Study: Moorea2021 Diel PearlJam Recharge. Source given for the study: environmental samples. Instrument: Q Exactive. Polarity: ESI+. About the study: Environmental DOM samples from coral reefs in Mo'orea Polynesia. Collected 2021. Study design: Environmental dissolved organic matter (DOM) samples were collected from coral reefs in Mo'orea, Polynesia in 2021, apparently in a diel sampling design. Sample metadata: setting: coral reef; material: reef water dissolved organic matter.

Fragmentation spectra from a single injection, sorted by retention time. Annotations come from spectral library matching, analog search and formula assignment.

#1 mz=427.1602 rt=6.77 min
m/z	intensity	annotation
83.049	5	C5H7O+
89.060	3
101.060	2
111.044	9	C6H7O2+
127.075	2
129.055	4
149.024	23	C8H5O3+
155.070	39	C8H11O3+
173.081	35	C8H13O4+
193.050	84	C10H9O4+
217.107	6	C10H17O5+
237.076	100	C12H13O5+
255.087	3
281.102	14	C14H17O6+
365.124	2
409.150	47	C20H25O9+
Interpretation: Ion C20H27O10+, likely [M+H]+ of C20H26O10; structure open. (p = 0.88)

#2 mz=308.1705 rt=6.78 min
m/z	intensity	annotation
83.049	4
87.044	100	C4H7O2+
97.065	3
111.044	21	C6H7O2+
115.075	14	C6H11O2+
129.055	9	C6H9O3+
143.070	13	C7H11O3+
149.081	3
155.070	25	C8H11O3+
161.081	12	C7H13O4+
187.097	88	C9H15O4+
217.107	8	C10H17O5+
218.053	3
277.128	2
Interpretation: Ion C13H26NO7+, likely [M+NH4]+ of C13H22O7; structure open. (p = 0.99).
Structure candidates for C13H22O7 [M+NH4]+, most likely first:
- COC(=O)CCCCC(=O)OCCOCCOC(C)=O (in silico) 0.11
- not listed 0.89

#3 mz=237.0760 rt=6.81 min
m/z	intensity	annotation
89.060	34	C4H9O2+
107.086	4
109.065	3
119.086	3
121.101	3
123.080	3
131.086	3
133.102	3
145.101	3
149.023	100	C8H5O3+
159.117	4
177.128	4
179.107	3
179.143	6
193.050	3
219.103	4
219.138	6
237.076	4	C12H13O5+ (precursor)
Interpretation: Ion formula C12H13O5+; adduct and structure open. (p = 1.00)

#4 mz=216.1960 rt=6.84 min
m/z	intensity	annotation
81.070	32	C6H9+
83.086	45	C6H11+
93.070	15	C7H9+
95.086	21	C7H11+
97.065	17	C6H9O+
97.101	38	C7H13+
107.086	33	C8H11+
109.101	10	C8H13+
111.080	18	C7H11O+
121.101	27	C9H13+
123.117	9	C9H15+
125.096	16
135.117	10	C10H15+
139.112	8	C9H15O+
163.148	100	C12H19+
181.159	49	C12H21O+
198.185	23	C12H24NO+
216.196	10	C12H26NO2+ (precursor)
Interpretation: Ion formula C12H26NO2+; adduct and structure open. (p = 1.00)

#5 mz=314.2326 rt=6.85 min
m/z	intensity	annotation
79.055	3
83.086	2
95.086	2
97.101	5	C7H13+
107.086	3
109.101	12	C8H13+
119.086	2
125.096	4	C8H13O+
136.112	2
137.096	5	C9H13O+
142.123	4
154.123	100	C9H16NO+
172.133	85	C9H18NO2+
278.212	6	C17H28NO2+
296.222	27	C17H30NO3+
314.235	3	C17H32NO4+ (precursor)
Interpretation: Ion formula C17H32NO4+; adduct and structure open. (p = 0.99)

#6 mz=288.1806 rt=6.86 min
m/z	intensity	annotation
83.086	7	C6H11+
97.101	24	C7H13+
99.044	4	C5H7O2+
101.060	66	C5H9O2+
107.085	5	C8H11+
114.091	4
125.096	35	C8H13O+
129.055	76	C6H9O3+
142.123	100
147.117	3
151.112	4
157.123	3
160.133	5	C8H18NO2+
193.122	3
211.133	3
221.118	4
239.128	5	C13H19O4+
256.154	9	C13H22NO4+
Interpretation: Ion formula C14H26NO5+; adduct and structure open. (p = 1.00)

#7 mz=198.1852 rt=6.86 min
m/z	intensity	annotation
81.070	29	C6H9+
83.086	68	C6H11+
86.060	14	C4H8NO+
93.070	18	C7H9+
95.086	25	C7H11+
97.065	27	C6H9O+
97.101	59	C7H13+
100.076	25	C5H10NO+
107.086	35	C8H11+
111.081	22	C7H11O+
114.091	23	C6H12NO+
121.101	31	C9H13+
125.097	13	C8H13O+
128.107	12	C7H14NO+
135.117	21	C10H15+
163.148	100	C12H19+
181.159	54	C12H21O+
198.185	94	C12H24NO+ (precursor)
Interpretation: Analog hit: 3-hydroxylauric acid | CCCCCCCCCC(O)CC(=O)O | [M+H-H2O]+ | delta -0.9840 | +HN -O. That gives C12H24NO+. Reads as O replaced by NH (such as acid to amide). Possibly an in-source product of 4.

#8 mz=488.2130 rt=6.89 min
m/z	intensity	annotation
83.049	3
101.060	2
111.044	13	C6H7O2+
129.054	3
149.023	20	C8H5O3+
155.070	37	C8H11O3+
173.081	28	C8H13O4+
193.049	100	C10H9O4+
199.096	3
217.107	40	C10H17O5+
237.076	5	C12H13O5+
255.086	9	C12H15O6+
261.133	6	C12H21O6+
281.102	24	C14H17O6+
409.149	5	C20H25O9+
453.175	13	C22H29O10+
Interpretation: Ion C22H34NO11+, likely [M+NH4]+ of C22H30O11; structure open. (p = 0.75)

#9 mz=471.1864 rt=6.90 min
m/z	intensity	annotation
83.049	6	C5H7O+
89.060	6	C4H9O2+
101.060	3
111.044	13	C6H7O2+
113.060	3
127.075	3
129.055	5	C6H9O3+
133.086	3
149.023	31	C8H5O3+
155.070	58	C8H11O3+
173.081	35	C8H13O4+
193.050	100	C10H9O4+
217.107	22	C10H17O5+
237.076	17	C12H13O5+
255.086	17	C12H15O6+
281.102	97	C14H17O6+
409.150	12	C20H25O9+
453.176	45	C22H29O10+
Interpretation: Ion formula probably C22H31O11+. (p = 0.55)

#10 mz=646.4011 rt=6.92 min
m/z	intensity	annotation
81.070	6	C6H9+
87.044	9	C4H7O2+
89.060	35	C4H9O2+
99.044	100	C5H7O2+
99.081	11	C6H11O+
117.055	7	C5H9O3+
133.086	29	C6H13O3+
143.070	2
143.107	11	C8H15O2+
161.081	3
177.112	4	C8H17O4+
187.133	3
629.374	2
Interpretation: Ion C29H60NO14+, likely [M+NH4]+ of C29H56O14; structure open. Class: Carboxylic acids and derivatives. (p = 0.99).
Structure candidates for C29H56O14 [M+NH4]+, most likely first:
- C#CCOCCOCCOCCOCCOCCOCCOCCOCCOCCOCCOCCOCCOCCO 0.21
- not listed 0.79

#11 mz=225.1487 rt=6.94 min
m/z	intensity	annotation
81.070	8	C6H9+
89.042	8
107.086	17	C8H11+
109.065	9	C7H9O+
109.101	100	C8H13+
119.049	16	C8H7O+
119.086	9	C9H11+
121.101	18	C9H13+
137.009	52
147.117	18	C11H15+
149.096	15	C10H13O+
161.133	13	C12H17+
163.076	10	C10H11O2+
165.128	14	C11H17O+
168.981	65
189.128	10	C13H17O+
207.138	18	C13H19O2+
225.148	8	C13H21O3+ (precursor)
Interpretation: Ion C13H21O3+, likely [M+H]+ of C13H20O3; structure open. (p = 0.90)

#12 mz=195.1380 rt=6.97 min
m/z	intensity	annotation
85.065	9	C5H9O+
93.070	14	C7H9+
107.086	16	C8H11+
109.101	10	C8H13+
111.080	13	C7H11O+
119.086	18	C9H11+
121.041	7
121.101	71	C9H13+
125.036	26
135.117	18	C10H15+
137.036	7
137.096	100	C9H13O+
139.052	27
149.133	22	C11H17+
153.067	10
159.117	11	C12H15+
177.127	34	C12H17O+
195.138	40	C12H19O2+ (precursor)
Interpretation: Ion formula C12H19O2+; adduct and structure open. (p = 1.00)

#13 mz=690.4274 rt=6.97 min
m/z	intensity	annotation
81.070	7	C6H9+
87.044	12	C4H7O2+
89.060	50	C4H9O2+
99.044	100	C5H7O2+
99.081	13	C6H11O+
117.055	6	C5H9O3+
131.070	3
133.086	35	C6H13O3+
143.070	3
143.107	7	C8H15O2+
177.112	7	C8H17O4+
187.133	5	C10H19O3+
Interpretation: Ion C31H64NO15+, likely [M+NH4]+ of C31H60O15; structure open. Class: Organooxygen compounds. (p = 0.99).
Structure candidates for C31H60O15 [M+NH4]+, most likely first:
- C#CCOCCOCCOCCOCCOCCOCCOCCOCCOCCOCCOCCOCCOCCOCCO 0.19
- C=CC(=O)OCCOCCOCCOCCOCCOCCOCCOCCOCCOCCOCCOCCOCCOCC 0.06
- not listed 0.75

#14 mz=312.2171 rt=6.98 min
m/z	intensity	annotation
79.054	2
81.070	6	C6H9+
93.070	9	C7H9+
97.065	5	C6H9O+
107.086	8	C8H11+
109.101	3
121.101	4
149.133	65	C11H17+
167.143	23	C11H19O+
184.170	24	C11H22NO+
250.217	4	C16H28NO+
258.185	2
266.212	44	C16H28NO2+
276.196	4	C17H26NO2+
294.207	100	C17H28NO3+
295.154	2
312.216	16	C17H30NO4+ (precursor)
Interpretation: Ion formula C17H30NO4+; adduct and structure open. (p = 1.00)

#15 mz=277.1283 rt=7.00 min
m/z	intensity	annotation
105.018	7	C3H5O4+
115.039	3	C5H7O3+
129.018	10	C5H5O4+
133.050	16	C5H9O4+
139.003	3
157.014	2
157.050	100	C7H9O4+
203.091	4	C9H15O5+
Interpretation: C12H20O7, seen as [M+H]+. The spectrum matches Triethyl citrate, CCOC(=O)CC(O)(CC(=O)OCC)C(=O)OCC (MSI level 2). Belongs to Carboxylic acids and derivatives.

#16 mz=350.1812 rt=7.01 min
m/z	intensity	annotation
83.049	3
101.060	2
111.044	9	C6H7O2+
129.055	3
143.070	4
155.070	17	C8H11O3+
161.081	3
173.081	100	C8H13O4+
187.097	64	C9H15O4+
Interpretation: Ion C15H28NO8+, likely [M+NH4]+ of C15H24O8; structure open. Class: Carboxylic acids and derivatives. (p = 0.99)

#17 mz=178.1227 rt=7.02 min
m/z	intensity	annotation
86.060	8	C4H8NO+
91.054	1
100.076	1
105.034	52	C7H5O+
109.065	2
119.049	68	C8H7O+
136.076	1
178.123	100	C11H16NO+ (precursor)
Interpretation: Ion C11H16NO+, likely [M+H]+ of C11H15NO; structure open. Class: Benzene and substituted derivatives. (p = 1.00)

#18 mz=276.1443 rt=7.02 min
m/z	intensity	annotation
87.044	29	C4H7O2+
155.070	100	C8H11O3+
173.081	22	C8H13O4+
183.102	3
191.091	3
241.107	11	C12H17O5+
259.118	64	C12H19O6+
276.145	19	C12H22NO6+ (precursor)
Interpretation: Ion formula C12H22NO6+; adduct and structure open. (p = 1.00)

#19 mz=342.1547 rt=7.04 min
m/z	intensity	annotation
149.023	20	C8H5O3+
193.050	100	C10H9O4+
237.076	17	C12H13O5+
281.102	7	C14H17O6+
325.128	10	C16H21O7+
Interpretation: Ion C16H24NO7+, likely [M+NH4]+ of C16H20O7; structure open. (p = 0.99).
Structure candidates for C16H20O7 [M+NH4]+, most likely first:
- O=C1OCCOCCOCCOCCOC(=O)c2cccc1c2 0.27
- O=C1OCCOCCOCCOCCOC(=O)c2ccccc21 0.08
- O=C1OCCOCCOCCOCCOC(=O)c2ccc1cc2 0.04
- not listed 0.61

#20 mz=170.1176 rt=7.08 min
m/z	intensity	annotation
86.097	100	C5H12N+
114.092	3
128.107	36	C7H14NO+
170.118	12	C9H16NO2+ (precursor)
Interpretation: Ion formula C9H16NO2+; adduct and structure open. May be an in-source fragment. (p = 0.99)

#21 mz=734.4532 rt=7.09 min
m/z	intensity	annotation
81.070	5	C6H9+
87.044	10	C4H7O2+
89.060	45	C4H9O2+
99.044	100	C5H7O2+
99.080	8	C6H11O+
113.096	2
117.055	12	C5H9O3+
131.070	2
133.086	40	C6H13O3+
143.070	2
143.107	5	C8H15O2+
161.081	4
177.112	6	C8H17O4+
187.133	2
Interpretation: Ion C33H68NO16+, likely [M+NH4]+ of C33H64O16; structure open. (p = 0.97)

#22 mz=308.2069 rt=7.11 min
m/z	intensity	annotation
97.101	7	C7H13+
99.044	4	C5H7O2+
103.075	10	C5H11O2+
107.086	2
109.101	2
125.096	9	C8H13O+
189.112	4
197.117	18	C11H17O3+
199.133	10	C11H19O3+
215.128	100	C11H19O4+
229.144	9	C12H21O4+
273.170	31	C14H25O5+
291.180	8	C14H27O6+
Interpretation: Ion C14H30NO6+, likely [M+NH4]+ of C14H26O6; structure open. Class: Hydroxy acids and derivatives. (p = 1.00).
Structure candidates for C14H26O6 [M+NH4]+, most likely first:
- COCCOCCOC(=O)CCCCCCCC(=O)O (in silico) 0.13
- not listed 0.87

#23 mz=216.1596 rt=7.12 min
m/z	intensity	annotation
86.097	84	C5H12N+
128.107	59	C7H14NO+
170.118	100	C9H16NO2+
174.149	12	C9H20NO2+
216.160	4	C11H22NO3+ (precursor)
Interpretation: [M+H]+ of C11H21NO3: Ethyl 3-(N-butylacetamido)propionate, CCCCN(CCC(=O)OCC)C(C)=O. Class: Carboxylic acids and derivatives. (p = 0.96).
Structure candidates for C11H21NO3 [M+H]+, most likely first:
- Ethyl 3-(N-butylacetamido)propionate, CCCCN(CCC(=O)OCC)C(C)=O 0.96
- not listed 0.04

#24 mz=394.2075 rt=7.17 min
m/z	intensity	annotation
83.049	4	C5H7O+
111.044	10	C6H7O2+
115.075	3
129.055	4
143.070	4
155.070	48	C8H11O3+
161.081	2
173.081	12	C8H13O4+
187.097	100	C9H15O4+
199.097	3
217.107	62	C10H17O5+
345.156	4
359.172	12
Interpretation: Ion C17H32NO9+, likely [M+NH4]+ of C17H28O9; structure open. Class: Carboxylic acids and derivatives. (p = 1.00).
Structure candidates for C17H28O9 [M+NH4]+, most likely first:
- COC(=O)CCCCC(=O)OCCOCCOC(=O)CCCCC(=O)O (in silico) 0.14
- not listed 0.86

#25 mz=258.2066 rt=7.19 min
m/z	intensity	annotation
95.086	46	C7H11+
123.081	2
125.096	2
141.091	31	C8H13O2+
142.123	5
158.118	100	C8H16NO2+
159.102	40	C8H15O3+
160.133	2
Interpretation: Ion formula C14H28NO3+; adduct and structure open. (p = 1.00)

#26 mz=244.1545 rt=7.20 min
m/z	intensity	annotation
81.070	14	C6H9+
85.065	4	C5H9O+
98.097	36	C6H12N+
99.080	10	C6H11O+
107.086	5	C8H11+
116.107	14	C6H14NO+
119.086	11	C9H11+
149.096	11	C10H13O+
159.117	4
167.107	14	C10H15O2+
177.091	7	C11H13O2+
195.102	5	C11H15O3+
198.149	74	C11H20NO2+
209.154	5
213.113	8	C11H17O4+
226.144	100	C12H20NO3+
227.128	7	C12H19O4+
244.155	8	C12H22NO4+ (precursor)
Interpretation: Ion formula C12H22NO4+; adduct and structure open. (p = 1.00)

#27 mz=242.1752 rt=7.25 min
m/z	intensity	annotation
100.112	9	C6H14N+
182.154	48	C11H20NO+
210.149	100	C12H20NO2+
242.175	32	C13H24NO3+ (precursor)
Interpretation: Ion C13H24NO3+, likely [M+H]+ of C13H23NO3; structure open. (p = 0.99)

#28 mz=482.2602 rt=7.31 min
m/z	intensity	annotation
83.049	9	C5H7O+
97.065	3
101.060	3
111.044	50	C6H7O2+
115.075	19	C6H11O2+
127.075	3
129.055	17	C6H9O3+
143.070	30	C7H11O3+
155.070	81	C8H11O3+
161.081	31	C7H13O4+
173.081	43	C8H13O4+
187.097	92	C9H15O4+
199.097	6	C10H15O4+
217.107	100	C10H17O5+
249.134	28	C11H21O6+
261.134	23	C12H21O6+
403.197	11	C19H31O9+
433.207	16	C20H33O10+
Interpretation: Ion C21H40NO11+, likely [M+NH4]+ of C21H36O11; structure open. (p = 0.96)

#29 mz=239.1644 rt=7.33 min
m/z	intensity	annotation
93.070	2
99.044	2
101.060	12	C5H9O2+
105.034	37	C7H5O+
121.101	26	C9H13+
123.081	100	C8H11O+
139.112	6	C9H15O+
145.101	4
161.133	3
163.076	34
163.112	11	C11H15O+
181.123	7	C11H17O2+
185.132	3
203.143	5	C14H19O+
221.154	5	C14H21O2+
239.164	3	C14H23O3+ (precursor)
Interpretation: Ion formula C14H23O3+; adduct and structure open. (p = 1.00)
